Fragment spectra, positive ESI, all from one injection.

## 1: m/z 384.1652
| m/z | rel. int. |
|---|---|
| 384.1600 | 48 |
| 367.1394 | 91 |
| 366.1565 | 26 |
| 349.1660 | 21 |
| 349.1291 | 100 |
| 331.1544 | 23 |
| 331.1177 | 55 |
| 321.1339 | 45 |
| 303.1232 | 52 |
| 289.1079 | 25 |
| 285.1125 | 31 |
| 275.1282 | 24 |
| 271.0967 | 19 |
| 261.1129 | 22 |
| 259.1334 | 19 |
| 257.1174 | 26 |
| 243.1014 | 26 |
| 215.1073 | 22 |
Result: The ion is C18H26NO8+. Confidence 1.00. RT = 4.1 min.
Peak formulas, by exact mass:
- 367.1394: C18H23O8+
- 366.1565: C18H24NO7+
- 349.1291: C18H21O7+
- 331.1177: C18H19O6+
- 321.1339: C17H21O6+
- 303.1232: C17H19O5+
- 289.1079: C16H17O5+
- 285.1125: C17H17O4+
- 275.1282: C16H19O4+
- 271.0967: C16H15O4+
- 261.1129: C15H17O4+
- 259.1334: C16H19O3+
- 257.1174: C16H17O3+
- 215.1073: C14H15O2+

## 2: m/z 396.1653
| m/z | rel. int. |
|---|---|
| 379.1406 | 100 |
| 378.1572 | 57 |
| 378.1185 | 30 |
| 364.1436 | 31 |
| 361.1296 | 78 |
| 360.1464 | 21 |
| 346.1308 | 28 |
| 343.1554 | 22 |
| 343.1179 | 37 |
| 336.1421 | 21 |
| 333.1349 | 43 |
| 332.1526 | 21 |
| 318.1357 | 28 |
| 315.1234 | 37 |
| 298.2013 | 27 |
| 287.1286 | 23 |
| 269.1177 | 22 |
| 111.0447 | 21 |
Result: No annotation. RT = 4.1 min

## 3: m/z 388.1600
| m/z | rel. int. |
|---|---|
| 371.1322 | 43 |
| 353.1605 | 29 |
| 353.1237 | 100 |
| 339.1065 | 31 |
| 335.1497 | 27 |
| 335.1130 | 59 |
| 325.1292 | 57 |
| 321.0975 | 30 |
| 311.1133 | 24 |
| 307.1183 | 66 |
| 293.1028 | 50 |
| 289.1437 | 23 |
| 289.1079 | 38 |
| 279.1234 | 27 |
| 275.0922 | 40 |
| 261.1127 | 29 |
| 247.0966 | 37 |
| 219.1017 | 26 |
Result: Ion C17H26NO9+, likely [M+NH4]+ of C17H22O9; structure open. Likely class: Prenol lipids. Confidence 0.98. RT = 4.1 min.
Peak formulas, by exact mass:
- 353.1237: C17H21O8+
- 335.1130: C17H19O7+
- 325.1292: C16H21O7+
- 321.0975: C16H17O7+
- 311.1133: C15H19O7+
- 307.1183: C16H19O6+
- 293.1028: C15H17O6+
- 289.1079: C16H17O5+
- 279.1234: C15H19O5+
- 275.0922: C15H15O5+
- 261.1127: C15H17O4+
- 247.0966: C14H15O4+
- 219.1017: C13H15O3+

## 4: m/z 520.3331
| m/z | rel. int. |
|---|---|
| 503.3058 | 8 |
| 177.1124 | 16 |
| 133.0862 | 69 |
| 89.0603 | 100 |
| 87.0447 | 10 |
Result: Level 2: undecaethylene glycol | C22H46O12 | [M+NH4]+ | OCCOCCOCCOCCOCCOCCOCCOCCOCCOCCOCCO. RT = 4.2 min.
Peak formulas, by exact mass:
- 177.1124: C8H17O4+
- 133.0862: C6H13O3+
- 89.0603: C4H9O2+
- 87.0447: C4H7O2+

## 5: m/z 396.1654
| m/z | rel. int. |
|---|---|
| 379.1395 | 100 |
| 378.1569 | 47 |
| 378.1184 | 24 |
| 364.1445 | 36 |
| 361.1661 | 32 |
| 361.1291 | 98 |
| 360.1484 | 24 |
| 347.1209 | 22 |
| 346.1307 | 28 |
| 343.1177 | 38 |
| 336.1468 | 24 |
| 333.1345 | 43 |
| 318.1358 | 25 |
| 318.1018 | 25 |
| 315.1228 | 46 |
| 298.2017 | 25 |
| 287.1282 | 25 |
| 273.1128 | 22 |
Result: Unknown. RT = 4.2 min

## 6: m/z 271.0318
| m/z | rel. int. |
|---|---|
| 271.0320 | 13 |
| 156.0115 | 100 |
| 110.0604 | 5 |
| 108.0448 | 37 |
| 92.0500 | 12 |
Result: [M+H]+ of sulfamethizole (C9H10N4O2S2); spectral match. Cc1nnc(NS(=O)(=O)c2ccc(N)cc2)s1. Compound class: Benzene and substituted derivatives. RT = 4.2 min.
Peak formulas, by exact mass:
- 271.0320: precursor
- 156.0115: C6H6NO2S+
- 110.0604: C6H8NO+
- 108.0448: C6H6NO+
- 92.0500: C6H6N+

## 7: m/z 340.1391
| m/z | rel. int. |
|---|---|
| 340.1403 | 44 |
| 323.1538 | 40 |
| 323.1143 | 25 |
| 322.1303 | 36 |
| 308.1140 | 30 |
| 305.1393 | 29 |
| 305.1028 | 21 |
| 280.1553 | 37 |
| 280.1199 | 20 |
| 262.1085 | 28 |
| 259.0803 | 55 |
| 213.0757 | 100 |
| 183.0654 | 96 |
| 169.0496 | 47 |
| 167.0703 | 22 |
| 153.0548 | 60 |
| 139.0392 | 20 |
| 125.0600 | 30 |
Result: The ion is C16H22NO7+. Confidence 0.99. RT = 4.3 min.
Peak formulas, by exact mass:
- 340.1403: precursor
- 323.1143: C16H19O7+
- 322.1303: C16H20NO6+
- 308.1140: C15H18NO6+
- 305.1028: C16H17O6+
- 280.1199: C14H18NO5+
- 262.1085: C14H16NO4+
- 213.0757: C10H13O5+
- 183.0654: C9H11O4+
- 169.0496: C8H9O4+
- 167.0703: C9H11O3+
- 153.0548: C8H9O3+
- 139.0392: C7H7O3+
- 125.0600: C7H9O2+

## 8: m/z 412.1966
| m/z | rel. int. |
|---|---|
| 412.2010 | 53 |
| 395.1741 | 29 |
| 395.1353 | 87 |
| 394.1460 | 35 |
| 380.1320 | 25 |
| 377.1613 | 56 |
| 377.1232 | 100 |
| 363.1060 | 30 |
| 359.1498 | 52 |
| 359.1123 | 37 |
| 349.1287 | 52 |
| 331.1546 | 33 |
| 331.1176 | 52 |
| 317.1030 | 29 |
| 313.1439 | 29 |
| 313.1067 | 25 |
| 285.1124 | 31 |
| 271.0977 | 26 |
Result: Unassigned. RT = 4.3 min

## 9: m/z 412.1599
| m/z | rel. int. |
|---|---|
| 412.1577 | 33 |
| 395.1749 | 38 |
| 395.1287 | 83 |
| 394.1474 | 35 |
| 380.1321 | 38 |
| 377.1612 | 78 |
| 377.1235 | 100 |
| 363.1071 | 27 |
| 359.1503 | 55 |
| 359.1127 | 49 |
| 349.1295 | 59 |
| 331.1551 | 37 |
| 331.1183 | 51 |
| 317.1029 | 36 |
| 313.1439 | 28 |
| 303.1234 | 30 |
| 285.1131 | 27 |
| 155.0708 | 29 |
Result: The ion is C19H26NO9+. Confidence 0.95. RT = 4.3 min.
Peak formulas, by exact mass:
- 412.1577: precursor
- 377.1235: C19H21O8+
- 359.1127: C19H19O7+
- 349.1295: C18H21O7+
- 331.1183: C18H19O6+
- 317.1029: C17H17O6+
- 303.1234: C17H19O5+
- 285.1131: C17H17O4+
- 155.0708: C8H11O3+

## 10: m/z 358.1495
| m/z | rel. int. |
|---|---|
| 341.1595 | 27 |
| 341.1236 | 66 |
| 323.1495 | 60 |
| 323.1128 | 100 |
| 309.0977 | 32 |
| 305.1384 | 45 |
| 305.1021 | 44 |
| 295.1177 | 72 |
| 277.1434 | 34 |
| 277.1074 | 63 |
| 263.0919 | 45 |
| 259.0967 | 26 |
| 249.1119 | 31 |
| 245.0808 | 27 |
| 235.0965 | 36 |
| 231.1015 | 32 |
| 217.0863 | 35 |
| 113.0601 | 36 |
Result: Ion C16H24NO8+, likely [M+NH4]+ of C16H20O8; structure open. Confidence 0.94. RT = 4.4 min.
Peak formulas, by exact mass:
- 341.1236: C16H21O8+
- 323.1128: C16H19O7+
- 309.0977: C15H17O7+
- 305.1021: C16H17O6+
- 295.1177: C15H19O6+
- 277.1074: C15H17O5+
- 263.0919: C14H15O5+
- 259.0967: C15H15O4+
- 245.0808: C14H13O4+
- 235.0965: C13H15O4+
- 217.0863: C13H13O3+
- 113.0601: C6H9O2+

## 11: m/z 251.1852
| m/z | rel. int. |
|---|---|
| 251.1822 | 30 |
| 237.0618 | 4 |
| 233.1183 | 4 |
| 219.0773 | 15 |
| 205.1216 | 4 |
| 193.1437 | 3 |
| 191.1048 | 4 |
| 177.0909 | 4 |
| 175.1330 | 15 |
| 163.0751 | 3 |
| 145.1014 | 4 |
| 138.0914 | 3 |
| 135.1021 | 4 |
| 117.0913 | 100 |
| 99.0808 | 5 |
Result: Ion C12H27O5+, likely [M+H]+ of C12H26O5; structure open. Likely class: Organooxygen compounds. Confidence 0.97. RT = 4.4 min.
Peak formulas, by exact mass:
- 175.1330: C9H19O3+
- 135.1021: C6H15O3+
- 117.0913: C6H13O2+
- 99.0808: C6H11O+

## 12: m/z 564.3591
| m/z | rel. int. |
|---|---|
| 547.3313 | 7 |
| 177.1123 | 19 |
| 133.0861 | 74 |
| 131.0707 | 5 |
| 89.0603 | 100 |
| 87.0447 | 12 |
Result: Formula C24H50O13, ion [M+NH4]+. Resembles dodecaethylene glycol (OCCOCCOCCOCCOCCOCCOCCOCCOCCOCCOCCOCCO) but not peak for peak; possibly an isomer. Class: Organic oxygen compounds / Organooxygen compounds. RT = 4.5 min.
Peak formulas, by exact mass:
- 177.1123: C8H17O4+
- 133.0861: C6H13O3+
- 131.0707: C6H11O3+
- 89.0603: C4H9O2+
- 87.0447: C4H7O2+

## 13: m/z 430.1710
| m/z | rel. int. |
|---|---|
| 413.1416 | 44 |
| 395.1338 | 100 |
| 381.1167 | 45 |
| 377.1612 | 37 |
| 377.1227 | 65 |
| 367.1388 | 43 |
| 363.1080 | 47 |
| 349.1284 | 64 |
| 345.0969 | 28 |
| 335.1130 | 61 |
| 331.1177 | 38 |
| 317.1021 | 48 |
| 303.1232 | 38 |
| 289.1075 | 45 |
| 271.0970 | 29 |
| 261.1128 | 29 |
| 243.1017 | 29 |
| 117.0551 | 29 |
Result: Ion C19H28NO10+, likely [M+NH4]+ of C19H24O10; structure open. Confidence 0.98. RT = 4.5 min.
Peak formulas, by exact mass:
- 395.1338: C19H23O9+
- 367.1388: C18H23O8+
- 363.1080: C18H19O8+
- 349.1284: C18H21O7+
- 345.0969: C18H17O7+
- 335.1130: C17H19O7+
- 331.1177: C18H19O6+
- 317.1021: C17H17O6+
- 303.1232: C17H19O5+
- 289.1075: C16H17O5+
- 271.0970: C16H15O4+
- 261.1128: C15H17O4+
- 117.0551: C5H9O3+

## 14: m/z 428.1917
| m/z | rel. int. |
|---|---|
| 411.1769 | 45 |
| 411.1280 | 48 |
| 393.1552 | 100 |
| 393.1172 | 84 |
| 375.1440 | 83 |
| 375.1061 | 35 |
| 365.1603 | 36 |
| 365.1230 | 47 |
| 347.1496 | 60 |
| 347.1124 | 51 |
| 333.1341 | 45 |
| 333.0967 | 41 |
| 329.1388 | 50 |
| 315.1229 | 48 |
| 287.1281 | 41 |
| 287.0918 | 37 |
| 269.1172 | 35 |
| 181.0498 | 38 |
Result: No confident match or formula. RT = 4.5 min

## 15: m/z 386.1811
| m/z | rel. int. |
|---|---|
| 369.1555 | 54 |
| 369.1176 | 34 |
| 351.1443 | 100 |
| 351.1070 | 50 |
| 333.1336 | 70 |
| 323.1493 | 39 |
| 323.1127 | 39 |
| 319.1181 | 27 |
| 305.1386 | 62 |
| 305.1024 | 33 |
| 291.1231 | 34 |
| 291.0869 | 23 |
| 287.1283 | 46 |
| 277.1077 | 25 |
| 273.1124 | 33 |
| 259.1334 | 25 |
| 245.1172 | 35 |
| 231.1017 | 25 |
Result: Ion C18H28NO8+, likely [M+NH4]+ of C18H24O8; structure open. Confidence 0.98. RT = 4.6 min.
Peak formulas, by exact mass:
- 369.1555: C18H25O8+
- 351.1443: C18H23O7+
- 333.1336: C18H21O6+
- 323.1493: C17H23O6+
- 323.1127: C16H19O7+
- 319.1181: C17H19O6+
- 305.1386: C17H21O5+
- 305.1024: C16H17O6+
- 291.1231: C16H19O5+
- 291.0869: C15H15O6+
- 287.1283: C17H19O4+
- 277.1077: C15H17O5+
- 273.1124: C16H17O4+
- 259.1334: C16H19O3+
- 245.1172: C15H17O3+

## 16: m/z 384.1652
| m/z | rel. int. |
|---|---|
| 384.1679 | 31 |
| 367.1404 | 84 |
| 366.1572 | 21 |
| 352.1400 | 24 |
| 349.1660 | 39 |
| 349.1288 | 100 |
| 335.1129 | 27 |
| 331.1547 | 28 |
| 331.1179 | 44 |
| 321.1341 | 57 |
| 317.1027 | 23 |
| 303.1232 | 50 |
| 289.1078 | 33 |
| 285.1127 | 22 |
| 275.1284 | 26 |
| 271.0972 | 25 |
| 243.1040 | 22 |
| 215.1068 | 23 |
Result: The ion is C18H26NO8+. Confidence 1.00. RT = 4.7 min.
Peak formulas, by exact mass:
- 384.1679: precursor
- 367.1404: C18H23O8+
- 366.1572: C18H24NO7+
- 352.1400: C17H22NO7+
- 349.1288: C18H21O7+
- 335.1129: C17H19O7+
- 331.1179: C18H19O6+
- 321.1341: C17H21O6+
- 317.1027: C17H17O6+
- 303.1232: C17H19O5+
- 289.1078: C16H17O5+
- 285.1127: C17H17O4+
- 275.1284: C16H19O4+
- 271.0972: C16H15O4+
- 215.1068: C14H15O2+

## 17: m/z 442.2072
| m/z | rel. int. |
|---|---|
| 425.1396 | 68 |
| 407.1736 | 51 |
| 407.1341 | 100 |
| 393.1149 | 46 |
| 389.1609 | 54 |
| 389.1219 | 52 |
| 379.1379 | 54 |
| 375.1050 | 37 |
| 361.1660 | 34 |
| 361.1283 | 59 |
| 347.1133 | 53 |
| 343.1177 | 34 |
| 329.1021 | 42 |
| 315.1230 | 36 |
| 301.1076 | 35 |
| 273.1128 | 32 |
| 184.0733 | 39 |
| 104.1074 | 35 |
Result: Unassigned. RT = 4.7 min

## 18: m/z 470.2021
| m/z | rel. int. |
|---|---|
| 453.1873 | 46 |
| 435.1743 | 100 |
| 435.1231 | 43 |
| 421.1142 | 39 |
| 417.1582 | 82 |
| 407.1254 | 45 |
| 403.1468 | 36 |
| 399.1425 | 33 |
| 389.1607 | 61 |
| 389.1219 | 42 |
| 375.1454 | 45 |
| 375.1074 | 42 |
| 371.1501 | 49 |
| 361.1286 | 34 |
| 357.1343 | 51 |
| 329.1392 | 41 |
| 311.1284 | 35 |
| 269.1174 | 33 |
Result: Not annotated. RT = 4.7 min

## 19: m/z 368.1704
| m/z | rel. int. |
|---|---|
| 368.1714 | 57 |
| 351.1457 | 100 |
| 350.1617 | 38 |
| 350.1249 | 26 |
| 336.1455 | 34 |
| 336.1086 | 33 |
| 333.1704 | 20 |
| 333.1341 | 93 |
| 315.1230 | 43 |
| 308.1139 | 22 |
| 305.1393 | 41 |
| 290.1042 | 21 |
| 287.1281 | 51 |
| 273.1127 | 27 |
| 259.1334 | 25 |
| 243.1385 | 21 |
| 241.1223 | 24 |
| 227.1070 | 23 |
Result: The ion is C18H26NO7+. Confidence 1.00. RT = 4.8 min.
Peak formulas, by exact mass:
- 368.1714: precursor
- 351.1457: C18H23O7+
- 350.1617: C18H24NO6+
- 336.1455: C17H22NO6+
- 333.1341: C18H21O6+
- 315.1230: C18H19O5+
- 308.1139: C15H18NO6+
- 305.1393: C17H21O5+
- 290.1042: C15H16NO5+
- 287.1281: C17H19O4+
- 273.1127: C16H17O4+
- 259.1334: C16H19O3+
- 243.1385: C16H19O2+
- 241.1223: C16H17O2+
- 227.1070: C15H15O2+

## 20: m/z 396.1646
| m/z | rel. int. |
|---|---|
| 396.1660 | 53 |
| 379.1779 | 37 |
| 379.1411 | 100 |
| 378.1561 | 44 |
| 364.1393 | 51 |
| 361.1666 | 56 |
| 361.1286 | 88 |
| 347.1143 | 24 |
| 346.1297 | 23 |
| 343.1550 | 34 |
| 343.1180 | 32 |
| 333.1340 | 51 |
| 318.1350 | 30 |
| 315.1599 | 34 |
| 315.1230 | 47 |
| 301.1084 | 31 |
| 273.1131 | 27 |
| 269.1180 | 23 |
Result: The ion is C19H26NO8+. Confidence 0.98. RT = 4.8 min.
Peak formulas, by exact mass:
- 396.1660: precursor
- 379.1411: C19H23O8+
- 378.1561: C19H24NO7+
- 364.1393: C18H22NO7+
- 361.1286: C19H21O7+
- 347.1143: C18H19O7+
- 346.1297: C18H20NO6+
- 343.1180: C19H19O6+
- 333.1340: C18H21O6+
- 318.1350: C17H20NO5+
- 315.1230: C18H19O5+
- 301.1084: C17H17O5+
- 273.1131: C16H17O4+
- 269.1180: C17H17O3+

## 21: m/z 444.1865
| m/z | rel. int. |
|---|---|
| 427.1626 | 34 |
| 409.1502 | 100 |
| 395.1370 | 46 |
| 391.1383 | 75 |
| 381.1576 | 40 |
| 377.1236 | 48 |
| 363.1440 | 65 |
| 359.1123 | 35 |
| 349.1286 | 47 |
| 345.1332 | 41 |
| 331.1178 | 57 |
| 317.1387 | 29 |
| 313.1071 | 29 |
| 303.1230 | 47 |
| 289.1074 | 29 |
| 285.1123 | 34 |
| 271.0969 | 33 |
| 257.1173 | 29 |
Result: Ion C20H30NO10+, likely [M+NH4]+ of C20H26O10; structure open. Confidence 0.97. RT = 4.9 min.
Peak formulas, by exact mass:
- 427.1626: C20H27O10+
- 409.1502: C20H25O9+
- 377.1236: C19H21O8+
- 363.1440: C19H23O7+
- 349.1286: C18H21O7+
- 345.1332: C19H21O6+
- 331.1178: C18H19O6+
- 317.1387: C18H21O5+
- 313.1071: C18H17O5+
- 303.1230: C17H19O5+
- 285.1123: C17H17O4+

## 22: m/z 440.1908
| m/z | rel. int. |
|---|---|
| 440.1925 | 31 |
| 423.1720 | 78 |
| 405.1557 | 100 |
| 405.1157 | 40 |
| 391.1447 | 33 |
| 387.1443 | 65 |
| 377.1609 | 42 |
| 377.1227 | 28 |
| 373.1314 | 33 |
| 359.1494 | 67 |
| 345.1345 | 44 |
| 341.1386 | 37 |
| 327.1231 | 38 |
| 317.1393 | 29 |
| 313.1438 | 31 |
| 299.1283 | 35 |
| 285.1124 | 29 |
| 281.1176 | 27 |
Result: Ion C21H30NO9+, likely [M+NH4]+ of C21H26O9; structure open. Confidence 0.93. RT = 4.9 min.
Peak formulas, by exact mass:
- 440.1925: precursor
- 405.1557: C21H25O8+
- 387.1443: C21H23O7+
- 377.1609: C20H25O7+
- 359.1494: C20H23O6+
- 345.1345: C19H21O6+
- 341.1386: C20H21O5+
- 327.1231: C19H19O5+
- 317.1393: C18H21O5+
- 313.1438: C19H21O4+
- 299.1283: C18H19O4+
- 281.1176: C18H17O3+

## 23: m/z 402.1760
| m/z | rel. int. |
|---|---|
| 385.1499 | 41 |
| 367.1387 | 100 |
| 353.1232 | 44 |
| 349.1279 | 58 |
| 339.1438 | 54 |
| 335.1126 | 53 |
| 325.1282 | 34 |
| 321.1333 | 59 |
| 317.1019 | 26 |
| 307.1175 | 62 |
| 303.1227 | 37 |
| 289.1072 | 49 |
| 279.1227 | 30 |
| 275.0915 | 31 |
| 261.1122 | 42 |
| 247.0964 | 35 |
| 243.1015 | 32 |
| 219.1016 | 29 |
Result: Ion C18H28NO9+, likely [M+NH4]+ of C18H24O9; structure open. Confidence 1.00. RT = 4.9 min.
Peak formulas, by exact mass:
- 385.1499: C18H25O9+
- 367.1387: C18H23O8+
- 353.1232: C17H21O8+
- 339.1438: C17H23O7+
- 335.1126: C17H19O7+
- 325.1282: C16H21O7+
- 321.1333: C17H21O6+
- 317.1019: C17H17O6+
- 303.1227: C17H19O5+
- 289.1072: C16H17O5+
- 279.1227: C15H19O5+
- 275.0915: C15H15O5+
- 261.1122: C15H17O4+
- 219.1016: C13H15O3+

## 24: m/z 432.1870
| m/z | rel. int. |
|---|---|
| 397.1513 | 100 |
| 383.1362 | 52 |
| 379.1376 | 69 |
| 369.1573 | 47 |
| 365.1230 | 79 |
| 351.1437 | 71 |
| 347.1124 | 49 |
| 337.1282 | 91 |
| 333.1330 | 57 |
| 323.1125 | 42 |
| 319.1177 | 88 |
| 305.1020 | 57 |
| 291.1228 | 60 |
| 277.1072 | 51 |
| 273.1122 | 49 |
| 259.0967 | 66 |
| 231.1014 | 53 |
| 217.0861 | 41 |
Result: Ion C19H30NO10+, likely [M+NH4]+ of C19H26O10; structure open. Confidence 0.93. RT = 5.0 min.
Peak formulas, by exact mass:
- 397.1513: C19H25O9+
- 383.1362: C18H23O9+
- 369.1573: C18H25O8+
- 365.1230: C18H21O8+
- 337.1282: C17H21O7+
- 323.1125: C16H19O7+
- 319.1177: C17H19O6+
- 305.1020: C16H17O6+
- 291.1228: C16H19O5+
- 273.1122: C16H17O4+
- 217.0861: C13H13O3+

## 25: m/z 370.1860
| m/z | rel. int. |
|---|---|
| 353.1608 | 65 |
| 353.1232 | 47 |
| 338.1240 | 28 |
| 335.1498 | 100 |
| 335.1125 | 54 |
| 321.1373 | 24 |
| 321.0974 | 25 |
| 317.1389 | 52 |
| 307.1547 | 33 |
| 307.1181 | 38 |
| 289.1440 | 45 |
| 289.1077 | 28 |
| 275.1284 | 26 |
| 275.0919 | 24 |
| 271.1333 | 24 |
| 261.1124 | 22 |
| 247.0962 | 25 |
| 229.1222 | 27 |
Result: The ion is C18H28NO7+. Confidence 1.00. RT = 5.0 min.
Peak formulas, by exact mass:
- 353.1608: C18H25O7+
- 335.1498: C18H23O6+
- 317.1389: C18H21O5+
- 307.1547: C17H23O5+
- 307.1181: C16H19O6+
- 289.1440: C17H21O4+
- 289.1077: C16H17O5+
- 275.1284: C16H19O4+
- 275.0919: C15H15O5+
- 271.1333: C17H19O3+
- 261.1124: C15H17O4+
- 229.1222: C15H17O2+

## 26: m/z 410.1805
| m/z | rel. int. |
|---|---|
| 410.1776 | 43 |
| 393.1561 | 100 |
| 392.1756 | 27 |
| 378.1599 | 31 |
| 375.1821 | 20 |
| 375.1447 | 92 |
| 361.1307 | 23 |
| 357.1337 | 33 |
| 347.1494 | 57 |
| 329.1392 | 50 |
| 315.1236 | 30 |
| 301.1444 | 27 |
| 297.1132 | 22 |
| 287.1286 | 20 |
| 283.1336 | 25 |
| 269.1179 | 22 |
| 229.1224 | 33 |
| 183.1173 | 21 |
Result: Ion C20H28NO8+, likely [M+NH4]+ of C20H24O8; structure open. Confidence 0.95. RT = 5.1 min.
Peak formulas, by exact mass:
- 393.1561: C20H25O8+
- 375.1447: C20H23O7+
- 361.1307: C19H21O7+
- 357.1337: C20H21O6+
- 347.1494: C19H23O6+
- 329.1392: C19H21O5+
- 315.1236: C18H19O5+
- 301.1444: C18H21O4+
- 297.1132: C18H17O4+
- 287.1286: C17H19O4+
- 283.1336: C18H19O3+
- 269.1179: C17H17O3+
- 229.1224: C15H17O2+
- 183.1173: C14H15+

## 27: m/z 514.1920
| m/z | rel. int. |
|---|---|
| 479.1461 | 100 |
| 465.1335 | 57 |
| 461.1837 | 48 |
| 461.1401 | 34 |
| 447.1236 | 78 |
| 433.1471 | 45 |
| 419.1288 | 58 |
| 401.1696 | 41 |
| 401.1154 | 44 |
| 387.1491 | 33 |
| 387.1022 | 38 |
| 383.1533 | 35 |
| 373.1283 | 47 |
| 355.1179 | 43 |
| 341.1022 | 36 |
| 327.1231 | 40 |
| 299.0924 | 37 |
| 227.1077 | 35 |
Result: No annotation. RT = 5.2 min

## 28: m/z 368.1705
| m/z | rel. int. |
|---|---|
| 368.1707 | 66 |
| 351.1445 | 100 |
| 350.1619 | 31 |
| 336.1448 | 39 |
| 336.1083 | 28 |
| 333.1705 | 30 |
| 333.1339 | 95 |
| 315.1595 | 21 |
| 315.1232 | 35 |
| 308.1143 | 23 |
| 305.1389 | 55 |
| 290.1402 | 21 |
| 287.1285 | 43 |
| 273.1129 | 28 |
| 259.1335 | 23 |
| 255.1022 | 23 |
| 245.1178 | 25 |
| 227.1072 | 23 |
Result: The ion is C18H26NO7+. Confidence 1.00. RT = 5.2 min.
Peak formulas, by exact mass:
- 368.1707: precursor
- 351.1445: C18H23O7+
- 350.1619: C18H24NO6+
- 336.1448: C17H22NO6+
- 333.1339: C18H21O6+
- 315.1232: C18H19O5+
- 308.1143: C15H18NO6+
- 305.1389: C17H21O5+
- 290.1402: C16H20NO4+
- 287.1285: C17H19O4+
- 273.1129: C16H17O4+
- 259.1335: C16H19O3+
- 255.1022: C16H15O3+
- 245.1178: C15H17O3+
- 227.1072: C15H15O2+

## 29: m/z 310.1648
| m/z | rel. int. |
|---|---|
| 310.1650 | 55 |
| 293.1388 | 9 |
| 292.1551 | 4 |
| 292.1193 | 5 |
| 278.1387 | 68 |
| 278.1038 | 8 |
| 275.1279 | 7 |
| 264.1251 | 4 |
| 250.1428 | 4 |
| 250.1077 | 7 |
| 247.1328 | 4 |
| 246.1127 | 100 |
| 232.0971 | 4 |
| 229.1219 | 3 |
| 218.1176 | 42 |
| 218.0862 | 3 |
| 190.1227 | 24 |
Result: The ion is C16H24NO5+. Confidence 1.00. RT = 5.2 min.
Peak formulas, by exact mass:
- 310.1650: precursor
- 293.1388: C16H21O5+
- 292.1551: C16H22NO4+
- 278.1387: C15H20NO4+
- 275.1279: C16H19O4+
- 250.1077: C13H16NO4+
- 247.1328: C15H19O3+
- 246.1127: C14H16NO3+
- 218.1176: C13H16NO2+
- 190.1227: C12H16NO+

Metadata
Source given for the study: environmental samples
MS platform: Q Exactive
Preparation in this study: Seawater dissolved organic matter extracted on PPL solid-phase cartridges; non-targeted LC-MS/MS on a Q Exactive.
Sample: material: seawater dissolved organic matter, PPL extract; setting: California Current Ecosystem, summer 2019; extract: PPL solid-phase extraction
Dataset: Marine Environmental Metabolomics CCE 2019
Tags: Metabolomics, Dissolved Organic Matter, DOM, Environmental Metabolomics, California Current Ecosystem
